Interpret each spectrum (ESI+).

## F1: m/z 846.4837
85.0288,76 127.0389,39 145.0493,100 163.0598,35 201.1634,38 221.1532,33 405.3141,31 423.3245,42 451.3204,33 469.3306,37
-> Ion C42H72NO16+, likely [M+NH4]+ of C42H68O16; structure open. Class: Prenol lipids. (p = 0.99). tR 4.7 min.
Peaks:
85.0288 = C4H5O2+
127.0389 = C6H7O3+
145.0493 = C6H9O4+
163.0598 = C6H11O5+
201.1634 = C15H21+
221.1532 = C14H21O2+
405.3141 = C29H41O+
423.3245 = C29H43O2+
451.3204 = C30H43O3+
469.3306 = C30H45O4+

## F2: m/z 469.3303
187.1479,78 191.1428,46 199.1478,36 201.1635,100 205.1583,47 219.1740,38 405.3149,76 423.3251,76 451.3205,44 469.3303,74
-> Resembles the [M+H]+ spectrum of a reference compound (C=C(C)C1CCC2(C(=O)O)CCC3(C)C(CCC4C5(C)CCC(=O)C(C)(C)C5C(O)CC43C)C12, m/z 471.3469); the precursor differs by -H2. Formula C30H44O4, [M+H]+. The formula is firmer than the structure. Co-elutes with F1, which gives this ion as a fragment: possibly formed in the source. tR 4.7 min.
Peaks:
187.1479 = C14H19+
191.1428 = C13H19O+
199.1478 = C15H19+
201.1635 = C15H21+
205.1583 = C14H21O+
219.1740 = C15H23O+
405.3149 = C29H41O+ loss of CH2O2 + H2O
451.3205 = C30H43O3+ loss of H2O
469.3303 = C30H45O4+ (precursor)

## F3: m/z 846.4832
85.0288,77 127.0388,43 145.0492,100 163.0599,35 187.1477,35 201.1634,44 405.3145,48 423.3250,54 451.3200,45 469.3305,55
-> Ion C42H72NO16+, likely [M+NH4]+ of C42H68O16; structure open. Class: Prenol lipids. (p = 1.00). tR 4.7 min.
Peaks:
85.0288 = C4H5O2+
127.0388 = C6H7O3+
145.0492 = C6H9O4+
163.0599 = C6H11O5+
187.1477 = C14H19+
201.1634 = C15H21+
405.3145 = C29H41O+
423.3250 = C29H43O2+
451.3200 = C30H43O3+
469.3305 = C30H45O4+

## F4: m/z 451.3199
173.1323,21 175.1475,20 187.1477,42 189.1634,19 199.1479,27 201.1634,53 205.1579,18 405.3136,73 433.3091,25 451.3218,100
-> The ion is C30H43O3+. Class: Prenol lipids. (p = 1.00). tR 4.7 min.
Peaks:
173.1323 = C13H17+
175.1475 = C13H19+
187.1477 = C14H19+
189.1634 = C14H21+
199.1479 = C15H19+
201.1634 = C15H21+
205.1579 = C14H21O+
405.3136 = C29H41O+ loss of CH2O2
433.3091 = C30H41O2+ loss of H2O
451.3218 = C30H43O3+ (precursor)

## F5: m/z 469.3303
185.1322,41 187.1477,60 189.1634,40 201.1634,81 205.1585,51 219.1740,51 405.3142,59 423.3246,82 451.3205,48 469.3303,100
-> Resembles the [M+H]+ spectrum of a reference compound (C=C(C)C1CCC2(C(=O)O)CCC3(C)C(CCC4C5(C)CCC(=O)C(C)(C)C5C(O)CC43C)C12, m/z 471.3469); the precursor differs by -H2. Likely C30H44O4, observed as [M+H]+. The formula is firmer than the structure. Possibly an in-source product of F1. tR 4.7 min.
Peaks:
185.1322 = C14H17+
187.1477 = C14H19+
189.1634 = C14H21+
201.1634 = C15H21+
205.1585 = C14H21O+
219.1740 = C15H23O+
405.3142 = C29H41O+ loss of CH2O2 + H2O
451.3205 = C30H43O3+ loss of H2O
469.3303 = C30H45O4+ (precursor)

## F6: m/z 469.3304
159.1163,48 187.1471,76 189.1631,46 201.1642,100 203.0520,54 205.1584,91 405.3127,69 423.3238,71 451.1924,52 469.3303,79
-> The ion is C30H45O4+. (p = 1.00). tR 4.8 min.
Peaks:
159.1163 = C12H15+
187.1471 = C14H19+
189.1631 = C14H21+
201.1642 = C15H21+
205.1584 = C14H21O+
405.3127 = C29H41O+ loss of CH2O2 + H2O
423.3238 = C29H43O2+ loss of CH2O2
469.3303 = C30H45O4+ (precursor)

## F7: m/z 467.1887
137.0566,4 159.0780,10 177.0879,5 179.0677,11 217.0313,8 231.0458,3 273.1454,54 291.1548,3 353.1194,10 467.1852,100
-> Ion C21H32NaO10+, likely [M+Na]+ of C21H32O10; structure open. (p = 0.99). tR 4.8 min.
Peaks:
137.0566 = C6H10NaO2+
159.0780 = C9H12NaO+
177.0879 = C9H14NaO2+
179.0677 = C8H12NaO3+
217.0313 = C6H10NaO7+
273.1454 = C15H22NaO3+ loss of C6H10O7
291.1548 = C15H24NaO4+ loss of C6H8O6
353.1194 = C15H22NaO8+ loss of C6H10O2
467.1852 = C21H32NaO10+ (precursor)

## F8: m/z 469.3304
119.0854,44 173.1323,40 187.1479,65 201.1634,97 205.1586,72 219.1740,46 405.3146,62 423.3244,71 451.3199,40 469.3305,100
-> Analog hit: Asiatic Acid | CC1CCC2(C(=O)O)CCC3(C)C(=CCC4C5(C)CC(O)C(O)C(C)(CO)C5CCC43C)C2C1C | [M+H-H2O]+ | delta -2.0157 | -H2. Ion formula C30H45O4+. Treat the relationship as a lead only. tR 4.8 min.
Peaks:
119.0854 = C9H11+
173.1323 = C13H17+
187.1479 = C14H19+
201.1634 = C15H21+
205.1586 = C14H21O+
219.1740 = C15H23O+
405.3146 = C29H41O+ loss of CH2O2 + H2O
423.3244 = C29H43O2+ loss of CH2O2
451.3199 = C30H43O3+ loss of H2O
469.3305 = C30H45O4+ (precursor)

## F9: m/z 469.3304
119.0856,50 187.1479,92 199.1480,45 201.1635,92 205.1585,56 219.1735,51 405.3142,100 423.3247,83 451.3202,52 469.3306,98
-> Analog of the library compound (C=C(C)C1CCC2(C(=O)O)CCC3(C)C(CCC4C5(C)CCC(=O)C(C)(C)C5C(O)CC43C)C12); mass difference -2.0157, -H2. Formula C30H44O4, [M+H]+. The scaffold is a hypothesis. tR 4.8 min.
Peaks:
119.0856 = C9H11+
187.1479 = C14H19+
199.1480 = C15H19+
201.1635 = C15H21+
205.1585 = C14H21O+
219.1735 = C15H23O+
405.3142 = C29H41O+ loss of CH2O2 + H2O
451.3202 = C30H43O3+ loss of H2O
469.3306 = C30H45O4+ (precursor)

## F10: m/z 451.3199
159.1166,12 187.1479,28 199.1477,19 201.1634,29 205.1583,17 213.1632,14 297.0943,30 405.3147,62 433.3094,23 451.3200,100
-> The ion is C30H43O3+. Class: Prenol lipids. (p = 1.00). tR 4.8 min.
Peaks:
159.1166 = C12H15+
187.1479 = C14H19+
199.1477 = C15H19+
201.1634 = C15H21+
205.1583 = C14H21O+
213.1632 = C16H21+
405.3147 = C29H41O+ loss of CH2O2
433.3094 = C30H41O2+ loss of H2O
451.3200 = C30H43O3+ (precursor)

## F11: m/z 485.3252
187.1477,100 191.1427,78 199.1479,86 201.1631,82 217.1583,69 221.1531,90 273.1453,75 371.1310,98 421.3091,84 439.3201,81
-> The ion is C30H45O5+. (p = 1.00). tR 4.8 min.
Peaks:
187.1477 = C14H19+
191.1427 = C13H19O+
199.1479 = C15H19+
201.1631 = C15H21+
217.1583 = C15H21O+
221.1531 = C14H21O2+
421.3091 = C29H41O2+ loss of CH2O2 + H2O
439.3201 = C29H43O3+ loss of CH2O2

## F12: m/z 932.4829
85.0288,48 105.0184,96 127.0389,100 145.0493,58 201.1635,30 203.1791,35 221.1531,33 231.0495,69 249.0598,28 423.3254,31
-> Ion C45H74NO19+, likely [M+NH4]+ of C45H70O19; structure open. (p = 0.98). tR 4.8 min.
Peaks:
85.0288 = C4H5O2+
105.0184 = C3H5O4+
127.0389 = C6H7O3+
145.0493 = C6H9O4+
201.1635 = C15H21+
203.1791 = C15H23+
221.1531 = C14H21O2+
231.0495 = C9H11O7+
249.0598 = C9H13O8+
423.3254 = C29H43O2+

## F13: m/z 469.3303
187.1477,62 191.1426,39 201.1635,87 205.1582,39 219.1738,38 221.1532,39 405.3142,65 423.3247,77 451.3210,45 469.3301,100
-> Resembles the [M+H]+ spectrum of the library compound (C=C(C)C1CCC2(C(=O)O)CCC3(C)C(CCC4C5(C)CCC(=O)C(C)(C)C5C(O)CC43C)C12, m/z 471.3469); the precursor differs by -H2. That gives C30H44O4 ([M+H]+). The link is tentative. tR 4.8 min.
Peaks:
187.1477 = C14H19+
191.1426 = C13H19O+
201.1635 = C15H21+
205.1582 = C14H21O+
219.1738 = C15H23O+
405.3142 = C29H41O+ loss of CH2O2 + H2O
451.3210 = C30H43O3+ loss of H2O
469.3301 = C30H45O4+ (precursor)

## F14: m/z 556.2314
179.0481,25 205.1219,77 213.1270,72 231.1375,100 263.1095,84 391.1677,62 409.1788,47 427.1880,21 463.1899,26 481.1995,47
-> Ion C25H38N3O9S+, likely [M+H]+ of C25H37N3O9S; structure open. Class: Carboxylic acids and derivatives. (p = 0.91). tR 4.9 min.
Peaks:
205.1219 = C13H17O2+
213.1270 = C15H17O+
231.1375 = C15H19O2+
263.1095 = C15H19O2S+
391.1677 = C20H27N2O4S+ loss of C5H11NO5
409.1788 = C20H29N2O5S+ loss of C5H9NO4
427.1880 = C20H31N2O6S+ loss of C5H7NO3
463.1899 = C23H31N2O6S+ loss of C2H7NO3
481.1995 = C23H33N2O7S+ loss of C2H5NO2

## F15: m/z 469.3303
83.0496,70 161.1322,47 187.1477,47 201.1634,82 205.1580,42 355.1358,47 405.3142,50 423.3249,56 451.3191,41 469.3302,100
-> The ion is C30H45O4+. Class: Prenol lipids. (p = 1.00). tR 4.9 min.
Peaks:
83.0496 = C5H7O+
161.1322 = C12H17+
187.1477 = C14H19+
201.1634 = C15H21+
205.1580 = C14H21O+
405.3142 = C29H41O+ loss of CH2O2 + H2O
423.3249 = C29H43O2+ loss of CH2O2
451.3191 = C30H43O3+ loss of H2O
469.3302 = C30H45O4+ (precursor)

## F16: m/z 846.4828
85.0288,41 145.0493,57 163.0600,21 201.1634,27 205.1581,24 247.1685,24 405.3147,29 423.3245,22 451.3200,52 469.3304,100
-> Ion C42H72NO16+, likely [M+NH4]+ of C42H68O16; structure open. Class: Prenol lipids. (p = 1.00). tR 4.9 min.
Peaks:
85.0288 = C4H5O2+
145.0493 = C6H9O4+
163.0600 = C6H11O5+
201.1634 = C15H21+
205.1581 = C14H21O+
247.1685 = C16H23O2+
405.3147 = C29H41O+
423.3245 = C29H43O2+
451.3200 = C30H43O3+
469.3304 = C30H45O4+

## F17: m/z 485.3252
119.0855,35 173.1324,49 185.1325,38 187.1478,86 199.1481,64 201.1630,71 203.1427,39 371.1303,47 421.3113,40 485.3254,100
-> The ion is C30H45O5+. Class: Prenol lipids. (p = 1.00). tR 4.9 min.
Peaks:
119.0855 = C9H11+
173.1324 = C13H17+
185.1325 = C14H17+
187.1478 = C14H19+
199.1481 = C15H19+
201.1630 = C15H21+
203.1427 = C14H19O+
421.3113 = C29H41O2+ loss of CH2O2 + H2O
485.3254 = C30H45O5+ (precursor)

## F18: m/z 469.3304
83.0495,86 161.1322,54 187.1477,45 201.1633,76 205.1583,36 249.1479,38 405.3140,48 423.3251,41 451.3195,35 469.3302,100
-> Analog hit: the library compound | C=C(C)C1CCC2(C(=O)O)CCC3(C)C(CCC4C5(C)CCC(=O)C(C)(C)C5C(O)CC43C)C12 | [M+H]+ | delta -2.0157 | -H2. Ion C30H45O4+, neutral C30H44O4. The link is tentative. tR 4.9 min.
Peaks:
161.1322 = C12H17+
187.1477 = C14H19+
201.1633 = C15H21+
205.1583 = C14H21O+
405.3140 = C29H41O+ loss of CH2O2 + H2O
451.3195 = C30H43O3+ loss of H2O
469.3302 = C30H45O4+ (precursor)

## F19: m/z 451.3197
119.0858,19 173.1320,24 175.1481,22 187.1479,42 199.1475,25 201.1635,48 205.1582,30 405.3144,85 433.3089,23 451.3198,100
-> The ion is C30H43O3+. (p = 1.00). tR 4.9 min.
Peaks:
119.0858 = C9H11+
173.1320 = C13H17+
175.1481 = C13H19+
187.1479 = C14H19+
199.1475 = C15H19+
201.1635 = C15H21+
205.1582 = C14H21O+
405.3144 = C29H41O+ loss of CH2O2
433.3089 = C30H41O2+ loss of H2O
451.3198 = C30H43O3+ (precursor)

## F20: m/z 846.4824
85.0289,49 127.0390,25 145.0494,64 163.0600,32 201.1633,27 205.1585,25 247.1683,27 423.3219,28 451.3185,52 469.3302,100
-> Ion C42H72NO16+, likely [M+NH4]+ of C42H68O16; structure open. Class: Prenol lipids. (p = 0.98). tR 4.9 min.
Peaks:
85.0289 = C4H5O2+
127.0390 = C6H7O3+
145.0494 = C6H9O4+
163.0600 = C6H11O5+
201.1633 = C15H21+
205.1585 = C14H21O+
247.1683 = C16H23O2+
451.3185 = C30H43O3+
469.3302 = C30H45O4+

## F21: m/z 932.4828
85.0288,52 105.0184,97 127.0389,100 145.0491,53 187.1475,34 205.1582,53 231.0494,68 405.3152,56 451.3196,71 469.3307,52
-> The ion is C45H74NO19+. (p = 1.00). tR 4.9 min.
Peaks:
85.0288 = C4H5O2+
105.0184 = C3H5O4+
127.0389 = C6H7O3+
145.0491 = C6H9O4+
187.1475 = C14H19+
205.1582 = C14H21O+
231.0494 = C9H11O7+
405.3152 = C29H41O+
451.3196 = C30H43O3+
469.3307 = C30H45O4+

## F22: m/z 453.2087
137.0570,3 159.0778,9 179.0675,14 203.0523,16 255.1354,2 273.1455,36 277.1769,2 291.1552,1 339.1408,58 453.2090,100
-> Ion C21H34NaO9+, likely [M+Na]+ of C21H34O9; structure open. (p = 0.98). tR 4.9 min.
Peaks:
137.0570 = C6H10NaO2+
159.0778 = C9H12NaO+
179.0675 = C8H12NaO3+
203.0523 = C6H12NaO6+
273.1455 = C15H22NaO3+ loss of C6H12O6
339.1408 = C15H24NaO7+ loss of C6H10O2
453.2090 = C21H34NaO9+ (precursor)

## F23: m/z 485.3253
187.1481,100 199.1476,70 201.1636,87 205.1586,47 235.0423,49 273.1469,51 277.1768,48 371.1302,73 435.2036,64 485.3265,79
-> The ion is C30H45O5+. (p = 0.99). tR 4.9 min.
Peaks:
187.1481 = C14H19+
199.1476 = C15H19+
201.1636 = C15H21+
205.1586 = C14H21O+
273.1469 = C17H21O3+
485.3265 = C30H45O5+ (precursor)

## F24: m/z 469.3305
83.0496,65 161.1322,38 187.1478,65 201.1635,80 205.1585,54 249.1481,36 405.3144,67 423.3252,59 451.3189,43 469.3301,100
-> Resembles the [M+H]+ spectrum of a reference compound (C=C(C)C1CCC2(C(=O)O)CCC3(C)C(CCC4C5(C)CCC(=O)C(C)(C)C5C(O)CC43C)C12, m/z 471.3469); the precursor differs by -H2. Ion C30H45O4+, neutral C30H44O4. Treat the relationship as a lead only. Co-elutes with F20, which gives this ion as a fragment: possibly formed in the source. tR 4.9 min.
Peaks:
161.1322 = C12H17+
187.1478 = C14H19+
201.1635 = C15H21+
205.1585 = C14H21O+
405.3144 = C29H41O+ loss of CH2O2 + H2O
451.3189 = C30H43O3+ loss of H2O
469.3301 = C30H45O4+ (precursor)

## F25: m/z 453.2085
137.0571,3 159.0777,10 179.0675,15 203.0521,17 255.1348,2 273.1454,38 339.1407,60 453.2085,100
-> Ion C21H34NaO9+, likely [M+Na]+ of C21H34O9; structure open. (p = 0.98). tR 4.9 min.
Peaks:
137.0571 = C6H10NaO2+
159.0777 = C9H12NaO+
179.0675 = C8H12NaO3+
203.0521 = C6H12NaO6+
273.1454 = C15H22NaO3+ loss of C6H12O6
339.1407 = C15H24NaO7+ loss of C6H10O2
453.2085 = C21H34NaO9+ (precursor)

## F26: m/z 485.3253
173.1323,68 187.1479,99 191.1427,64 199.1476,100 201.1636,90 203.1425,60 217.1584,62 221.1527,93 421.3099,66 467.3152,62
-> The ion is C30H45O5+. (p = 1.00). tR 5.0 min.
Peaks:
173.1323 = C13H17+
187.1479 = C14H19+
191.1427 = C13H19O+
199.1476 = C15H19+
201.1636 = C15H21+
203.1425 = C14H19O+
217.1584 = C15H21O+
221.1527 = C14H21O2+
421.3099 = C29H41O2+ loss of CH2O2 + H2O
467.3152 = C30H43O4+ loss of H2O

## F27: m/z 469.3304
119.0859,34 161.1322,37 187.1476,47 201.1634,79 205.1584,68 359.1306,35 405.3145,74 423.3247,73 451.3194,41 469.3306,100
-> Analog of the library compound (C=C(C)C1CCC2(C(=O)O)CCC3(C)C(CCC4C5(C)CCC(=O)C(C)(C)C5C(O)CC43C)C12); mass difference -2.0157, -H2. Ion C30H45O4+, neutral C30H44O4. Treat the relationship as a lead only. tR 5.0 min.
Peaks:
119.0859 = C9H11+
161.1322 = C12H17+
187.1476 = C14H19+
201.1634 = C15H21+
205.1584 = C14H21O+
405.3145 = C29H41O+ loss of CH2O2 + H2O
451.3194 = C30H43O3+ loss of H2O
469.3306 = C30H45O4+ (precursor)

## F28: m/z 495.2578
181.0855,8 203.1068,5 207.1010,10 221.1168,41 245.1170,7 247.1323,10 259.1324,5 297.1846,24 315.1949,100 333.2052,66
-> The ion is C26H39O9+. Class: Prenol lipids. (p = 0.96). tR 5.0 min.
Peaks:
181.0855 = C10H13O3+
203.1068 = C13H15O2+
207.1010 = C12H15O3+
221.1168 = C13H17O3+
245.1170 = C15H17O3+
247.1323 = C15H19O3+
259.1324 = C16H19O3+
297.1846 = C20H25O2+ loss of C6H14O7
315.1949 = C20H27O3+ loss of C6H12O6
333.2052 = C20H29O4+ loss of C6H10O5

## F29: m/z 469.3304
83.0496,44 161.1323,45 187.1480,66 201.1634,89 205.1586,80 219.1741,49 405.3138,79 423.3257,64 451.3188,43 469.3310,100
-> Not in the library, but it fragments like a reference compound (C=C(C)C1CCC2(C(=O)O)CCC3(C)C(CCC4C5(C)CCC(=O)C(C)(C)C5C(O)CC43C)C12) offset by -2.0157 = -H2. That gives C30H44O4 ([M+H]+). The scaffold is a hypothesis. tR 5.0 min.
Peaks:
161.1323 = C12H17+
187.1480 = C14H19+
201.1634 = C15H21+
205.1586 = C14H21O+
219.1741 = C15H23O+
405.3138 = C29H41O+ loss of CH2O2 + H2O
451.3188 = C30H43O3+ loss of H2O
469.3310 = C30H45O4+ (precursor)

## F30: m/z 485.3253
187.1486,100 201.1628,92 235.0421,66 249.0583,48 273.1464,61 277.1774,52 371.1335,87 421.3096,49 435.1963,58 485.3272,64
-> The ion is C30H45O5+. (p = 0.99). tR 5.0 min.
Peaks:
187.1486 = C14H19+
201.1628 = C15H21+
421.3096 = C29H41O2+ loss of CH2O2 + H2O
485.3272 = C30H45O5+ (precursor)

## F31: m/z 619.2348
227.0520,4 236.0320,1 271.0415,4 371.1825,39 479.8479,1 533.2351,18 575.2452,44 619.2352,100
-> Ion C29H40NaO13+, likely [M+Na]+ of C29H40O13; structure open. (p = 0.97). tR 5.0 min.
Peaks:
227.0520 = C8H12NaO6+
271.0415 = C9H12NaO8+
371.1825 = C20H28NaO5+
533.2351 = C26H38NaO10+ loss of C3H2O3
575.2452 = C28H40NaO11+ loss of CO2
619.2352 = C29H40NaO13+ (precursor)

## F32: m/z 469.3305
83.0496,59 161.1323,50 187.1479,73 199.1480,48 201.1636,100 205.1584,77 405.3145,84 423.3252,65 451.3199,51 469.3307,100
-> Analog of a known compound (C=C(C)C1CCC2(C(=O)O)CCC3(C)C(CCC4C5(C)CCC(=O)C(C)(C)C5C(O)CC43C)C12); mass difference -2.0157, -H2. Formula C30H44O4, [M+H]+. Likely change: two fewer hydrogens (one more ring or double bond). The scaffold is a hypothesis. tR 5.0 min.
Peaks:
161.1323 = C12H17+
187.1479 = C14H19+
199.1480 = C15H19+
201.1636 = C15H21+
205.1584 = C14H21O+
405.3145 = C29H41O+ loss of CH2O2 + H2O
451.3199 = C30H43O3+ loss of H2O
469.3307 = C30H45O4+ (precursor)

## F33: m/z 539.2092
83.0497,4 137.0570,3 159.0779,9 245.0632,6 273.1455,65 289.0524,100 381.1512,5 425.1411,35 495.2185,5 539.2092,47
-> Ion C24H36NaO12+, likely [M+Na]+ of C24H36O12; structure open. (p = 0.97). tR 5.0 min.
Peaks:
159.0779 = C9H12NaO+
245.0632 = C8H14NaO7+
273.1455 = C15H22NaO3+
289.0524 = C9H14NaO9+
381.1512 = C17H26NaO8+ loss of C7H10O4
425.1411 = C18H26NaO10+ loss of C6H10O2
495.2185 = C23H36NaO10+ loss of CO2
539.2092 = C24H36NaO12+ (precursor)

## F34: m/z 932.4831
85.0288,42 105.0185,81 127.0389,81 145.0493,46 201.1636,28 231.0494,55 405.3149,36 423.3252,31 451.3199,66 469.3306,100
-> Ion C45H74NO19+, likely [M+NH4]+ of C45H70O19; structure open. (p = 0.99). tR 5.0 min.
Peaks:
85.0288 = C4H5O2+
105.0185 = C3H5O4+
127.0389 = C6H7O3+
145.0493 = C6H9O4+
201.1636 = C15H21+
231.0494 = C9H11O7+
405.3149 = C29H41O+
423.3252 = C29H43O2+
451.3199 = C30H43O3+
469.3306 = C30H45O4+

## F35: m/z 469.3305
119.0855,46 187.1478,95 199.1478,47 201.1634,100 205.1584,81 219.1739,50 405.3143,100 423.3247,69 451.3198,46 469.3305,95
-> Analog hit: a known compound | C=C(C)C1CCC2(C(=O)O)CCC3(C)C(CCC4C5(C)CCC(=O)C(C)(C)C5C(O)CC43C)C12 | [M+H]+ | delta -2.0157 | -H2. So [M+H]+ of C30H44O4. Suggests two fewer hydrogens (one more ring or double bond). The formula is firmer than the structure. Co-elutes with F34, which gives this ion as a fragment: possibly formed in the source. tR 5.0 min.
Peaks:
119.0855 = C9H11+
187.1478 = C14H19+
199.1478 = C15H19+
201.1634 = C15H21+
205.1584 = C14H21O+
219.1739 = C15H23O+
405.3143 = C29H41O+ loss of CH2O2 + H2O
451.3198 = C30H43O3+ loss of H2O
469.3305 = C30H45O4+ (precursor)

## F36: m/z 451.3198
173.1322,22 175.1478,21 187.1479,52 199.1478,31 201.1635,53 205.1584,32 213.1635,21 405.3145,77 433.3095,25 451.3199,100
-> The ion is C30H43O3+. Class: Prenol lipids. (p = 1.00). tR 5.0 min.
Peaks:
173.1322 = C13H17+
175.1478 = C13H19+
187.1479 = C14H19+
199.1478 = C15H19+
201.1635 = C15H21+
205.1584 = C14H21O+
213.1635 = C16H21+
405.3145 = C29H41O+ loss of CH2O2
433.3095 = C30H41O2+ loss of H2O
451.3199 = C30H43O3+ (precursor)

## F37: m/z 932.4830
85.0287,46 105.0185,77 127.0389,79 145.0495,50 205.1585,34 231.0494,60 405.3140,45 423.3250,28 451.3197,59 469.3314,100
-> Ion C45H74NO19+, likely [M+NH4]+ of C45H70O19; structure open. (p = 0.99). tR 5.0 min.
Peaks:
85.0287 = C4H5O2+
105.0185 = C3H5O4+
127.0389 = C6H7O3+
145.0495 = C6H9O4+
205.1585 = C14H21O+
231.0494 = C9H11O7+
405.3140 = C29H41O+
423.3250 = C29H43O2+
451.3197 = C30H43O3+
469.3314 = C30H45O4+

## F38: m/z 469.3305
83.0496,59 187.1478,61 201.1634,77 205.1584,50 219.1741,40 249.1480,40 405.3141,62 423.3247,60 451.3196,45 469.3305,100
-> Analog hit: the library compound | C=C(C)C1CCC2(C(=O)O)CCC3(C)C(CCC4C5(C)CCC(=O)C(C)(C)C5C(O)CC43C)C12 | [M+H]+ | delta -2.0157 | -H2. Likely C30H44O4, observed as [M+H]+. The scaffold is a hypothesis. Co-elutes with F34, which gives this ion as a fragment: possibly formed in the source. tR 5.1 min.
Peaks:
187.1478 = C14H19+
201.1634 = C15H21+
205.1584 = C14H21O+
219.1741 = C15H23O+
405.3141 = C29H41O+ loss of CH2O2 + H2O
451.3196 = C30H43O3+ loss of H2O
469.3305 = C30H45O4+ (precursor)

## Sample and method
Source: Thymus praecox
Mass spectrometer: Orbitrap Fusion
Study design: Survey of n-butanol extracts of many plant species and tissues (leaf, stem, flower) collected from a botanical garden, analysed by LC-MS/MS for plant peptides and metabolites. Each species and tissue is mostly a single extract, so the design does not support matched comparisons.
Material: stem
Setting: botanical garden, adult live plants
Project: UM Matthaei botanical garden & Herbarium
Tags: Plant peptides
